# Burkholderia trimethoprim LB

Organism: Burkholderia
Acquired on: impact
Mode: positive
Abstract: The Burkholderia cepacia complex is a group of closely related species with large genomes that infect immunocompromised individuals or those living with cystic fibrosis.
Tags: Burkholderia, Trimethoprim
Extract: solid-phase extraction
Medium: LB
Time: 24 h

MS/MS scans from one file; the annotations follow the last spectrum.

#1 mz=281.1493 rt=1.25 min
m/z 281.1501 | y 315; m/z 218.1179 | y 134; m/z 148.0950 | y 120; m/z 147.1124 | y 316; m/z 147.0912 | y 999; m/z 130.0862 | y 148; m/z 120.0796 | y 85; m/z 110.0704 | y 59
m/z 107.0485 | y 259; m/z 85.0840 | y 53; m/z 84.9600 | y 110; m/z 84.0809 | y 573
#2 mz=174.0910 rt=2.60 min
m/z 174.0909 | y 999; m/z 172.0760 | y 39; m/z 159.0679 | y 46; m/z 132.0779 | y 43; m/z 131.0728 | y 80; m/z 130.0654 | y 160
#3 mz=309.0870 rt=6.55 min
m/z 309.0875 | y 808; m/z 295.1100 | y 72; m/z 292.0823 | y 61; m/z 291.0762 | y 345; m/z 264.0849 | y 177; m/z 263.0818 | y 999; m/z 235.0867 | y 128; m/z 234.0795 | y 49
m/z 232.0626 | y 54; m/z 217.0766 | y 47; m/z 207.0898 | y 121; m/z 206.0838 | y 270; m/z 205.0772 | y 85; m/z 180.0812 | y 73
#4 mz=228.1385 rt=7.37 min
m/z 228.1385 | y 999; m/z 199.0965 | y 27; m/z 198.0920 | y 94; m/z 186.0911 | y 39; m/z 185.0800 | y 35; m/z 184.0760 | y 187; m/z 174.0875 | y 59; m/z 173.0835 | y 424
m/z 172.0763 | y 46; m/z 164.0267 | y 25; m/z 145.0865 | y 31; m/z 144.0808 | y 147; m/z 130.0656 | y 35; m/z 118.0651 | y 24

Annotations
1 (281.1493): Likely formula C14H20N2O4 ([M+H]+, ion C14H21N2O4+). Class: Carboxylic acids and derivatives.
Chance of each structure for C14H20N2O4 [M+H]+: NCCCCC(NC(=O)Cc1ccc(O)cc1)C(=O)O (in silico): 5%; NC(CCCCNC(=O)Cc1ccccc1O)C(=O)O (in silico): 5%; none of these: 90%
Peaks: m/z 84.0809 C5H10N+ loss of C9H11NO4; m/z 107.0485 C7H7O+ loss of C7H14N2O3; m/z 130.0862 C6H12NO2+ loss of C8H9NO2; m/z 147.0912 C9H11N2+ loss of C5H10O4; m/z 147.1124 C6H15N2O2+ loss of C8H6O2; m/z 218.1179 C13H16NO2+ loss of CH5NO2; m/z 281.1501 C14H21N2O4+ (precursor)
2 (174.0910): Likely formula C11H11NO ([M+H]+, ion C11H12NO+).
Peaks: m/z 130.0654 C9H8N+ loss of C2H4O; m/z 131.0728 C9H9N+•; m/z 159.0679 C10H9NO+•; m/z 174.0909 C11H12NO+ (precursor)
3 (309.0870): Likely formula C17H12N2O4 ([M+H]+, ion C17H13N2O4+). Class: Harmala alkaloids.
Chance of each structure for C17H12N2O4 [M+H]+: Flazin, O=C(O)c1cc2c([nH]c3ccccc32)c(-c2ccc(CO)o2)n1: 47%; Chaetominedione, O=c1[nH]c(=O)c(-c2ccc(CO)o2)c2[nH]c3ccccc3cc1-2: 10%; O=C(O)c1cccc2[nH]c(C=Cc3ccc4c(c3)OOC4)nc12: 8%; O=C1c2ncccc2-c2[nH]c(=O)c3cc(CO)c(CO)cc3c21: 3%; none of these: 32%
Peaks: m/z 180.0812 C13H10N+ loss of C4H3NO4; m/z 206.0838 C14H10N2+•; m/z 217.0766 C15H9N2+ loss of C2H4O4; m/z 235.0867 C15H11N2O+ loss of C2H2O3; m/z 263.0818 C16H11N2O2+ loss of CH2O2; m/z 291.0762 C17H11N2O3+ loss of H2O; m/z 309.0875 C17H13N2O4+ (precursor)
4 (228.1385): Formula C15H17NO ([M+H]+), rings plus double bonds: 8. No structure assigned.
Peaks: m/z 118.0651 C8H8N+ loss of C7H10O; m/z 130.0656 C9H8N+ loss of C6H10O; m/z 144.0808 C10H10N+ loss of C5H8O; m/z 172.0763 C11H10NO+ loss of C4H8; m/z 173.0835 C11H11NO+•; m/z 184.0760 C12H10NO+ loss of C3H8; m/z 186.0911 C12H12NO+ loss of C3H6; m/z 198.0920 C13H12NO+ loss of C2H6; m/z 228.1385 C15H18NO+ (precursor)
